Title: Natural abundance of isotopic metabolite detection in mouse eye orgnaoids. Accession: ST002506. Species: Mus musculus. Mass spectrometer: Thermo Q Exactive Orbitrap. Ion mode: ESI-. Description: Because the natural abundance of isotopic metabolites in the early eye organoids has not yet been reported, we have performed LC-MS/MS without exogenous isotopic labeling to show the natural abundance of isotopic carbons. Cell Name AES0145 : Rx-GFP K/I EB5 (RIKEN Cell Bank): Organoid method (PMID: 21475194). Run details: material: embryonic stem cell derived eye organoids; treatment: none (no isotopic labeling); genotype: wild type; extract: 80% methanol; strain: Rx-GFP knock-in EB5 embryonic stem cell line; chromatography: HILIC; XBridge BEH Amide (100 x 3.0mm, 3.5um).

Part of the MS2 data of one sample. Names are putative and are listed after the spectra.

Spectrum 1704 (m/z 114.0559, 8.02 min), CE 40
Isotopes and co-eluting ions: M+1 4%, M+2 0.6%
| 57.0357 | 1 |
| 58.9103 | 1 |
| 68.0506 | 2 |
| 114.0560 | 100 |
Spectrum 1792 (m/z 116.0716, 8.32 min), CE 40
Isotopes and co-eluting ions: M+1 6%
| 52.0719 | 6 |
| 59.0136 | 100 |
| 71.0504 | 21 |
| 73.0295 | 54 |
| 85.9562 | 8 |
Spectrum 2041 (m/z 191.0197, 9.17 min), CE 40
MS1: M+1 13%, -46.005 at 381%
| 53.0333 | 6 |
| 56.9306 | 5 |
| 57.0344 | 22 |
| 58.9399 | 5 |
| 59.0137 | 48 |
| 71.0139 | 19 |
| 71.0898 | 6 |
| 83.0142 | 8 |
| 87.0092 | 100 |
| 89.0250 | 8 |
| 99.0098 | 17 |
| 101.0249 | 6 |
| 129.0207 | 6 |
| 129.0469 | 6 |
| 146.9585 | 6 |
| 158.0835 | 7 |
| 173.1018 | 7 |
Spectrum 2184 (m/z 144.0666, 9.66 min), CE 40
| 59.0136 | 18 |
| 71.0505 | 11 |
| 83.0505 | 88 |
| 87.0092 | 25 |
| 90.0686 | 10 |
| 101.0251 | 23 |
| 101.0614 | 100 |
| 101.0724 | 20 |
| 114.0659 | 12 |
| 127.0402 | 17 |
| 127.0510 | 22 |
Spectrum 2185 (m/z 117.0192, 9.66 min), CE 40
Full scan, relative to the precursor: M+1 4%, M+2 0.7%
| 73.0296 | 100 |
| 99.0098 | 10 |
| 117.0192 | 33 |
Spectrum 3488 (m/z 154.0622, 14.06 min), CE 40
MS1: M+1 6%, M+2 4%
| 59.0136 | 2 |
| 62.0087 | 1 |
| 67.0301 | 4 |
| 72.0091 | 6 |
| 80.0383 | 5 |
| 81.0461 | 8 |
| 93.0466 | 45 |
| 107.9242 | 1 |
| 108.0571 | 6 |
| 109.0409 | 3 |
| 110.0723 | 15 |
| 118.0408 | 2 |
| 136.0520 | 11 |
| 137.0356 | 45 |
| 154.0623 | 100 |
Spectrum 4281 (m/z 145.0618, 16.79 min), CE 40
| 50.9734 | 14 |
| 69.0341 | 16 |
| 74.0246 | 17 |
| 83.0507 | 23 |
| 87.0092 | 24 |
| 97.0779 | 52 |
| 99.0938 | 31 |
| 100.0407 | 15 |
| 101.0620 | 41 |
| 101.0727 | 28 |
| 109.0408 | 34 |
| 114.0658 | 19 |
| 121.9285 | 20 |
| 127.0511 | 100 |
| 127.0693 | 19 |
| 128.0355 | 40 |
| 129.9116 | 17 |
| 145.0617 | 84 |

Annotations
1704 (114.0559): Ion formula C5H8NO2-; adduct and structure open.
Fragment ions: 114.0560 = C5H8NO2- (precursor); 68.0506 = C4H6N-
1792 (116.0716): Ion formula C5H10NO2-; adduct and structure open.
Fragment ions: 73.0295 = C3H5O2-; 71.0504 = C4H7O-; 59.0136 = C2H3O2-
2041 (191.0197): Ion formula C6H7O7-; adduct and structure open.
Fragment ions: 101.0249 = C4H5O3-; 89.0250 = C3H5O3-; 87.0092 = C3H3O3-; 83.0142 = C4H3O2-; 71.0139 = C3H3O2-; 59.0137 = C2H3O2-; 57.0344 = C3H5O-
2184 (144.0666): Ion formula C6H10NO3-; adduct and structure open.
Fragment ions: 127.0402 = C6H7O3-; 101.0614 = C5H9O2-; 101.0251 = C4H5O3-; 87.0092 = C3H3O3-; 83.0505 = C5H7O-; 71.0505 = C4H7O-; 59.0136 = C2H3O2-
2185 (117.0192): Likely formula C4H6O4 ([M-H]-, ion C4H5O4-).
Fragment ions: 117.0192 = C4H5O4- (precursor); 73.0296 = C3H5O2-
Chance of each structure for C4H6O4 [M-H]-: Succinic acid, O=C(O)CCC(=O)O, p=0.48; 3-Methoxy-3-oxopropanoic acid, COC(=O)CC(=O)O, p=0.04; not listed, p=0.48
3488 (154.0622): Putatively histidine (C6H9N3O2, [M-H]-): NC(Cc1cnc[nH]1)C(=O)O. (Carboxylic acids and derivatives).
Fragment ions: 154.0623 = C6H8N3O2- (precursor); 137.0356 = C6H5N2O2-; 136.0520 = C6H6N3O-; 118.0408 = C6H4N3-; 110.0723 = C5H8N3-; 109.0409 = C5H5N2O-; 108.0571 = C5H6N3-; 93.0466 = C5H5N2-; 81.0461 = C4H5N2-; 80.0383 = C4H4N2-•; 72.0091 = C2H2NO2-; 67.0301 = C3H3N2-
4281 (145.0618): Likely formula C5H10N2O3 ([M-H]-, ion C5H9N2O3-).
Fragment ions: 145.0617 = C5H9N2O3- (precursor); 128.0355 = C5H6NO3-; 127.0511 = C5H7N2O2-; 109.0408 = C5H5N2O-; 101.0727 = C4H9N2O-; 100.0407 = C4H6NO2-; 87.0092 = C3H3O3-; 74.0246 = C2H4NO2-; 69.0341 = C4H5O-
Chance of each structure for C5H10N2O3 [M-H]-: Glutamine, NC(=O)CCC(N)C(=O)O, p=0.23; Ala-gly, CC(N)C(=O)NCC(=O)O, p=0.09; not listed, p=0.68
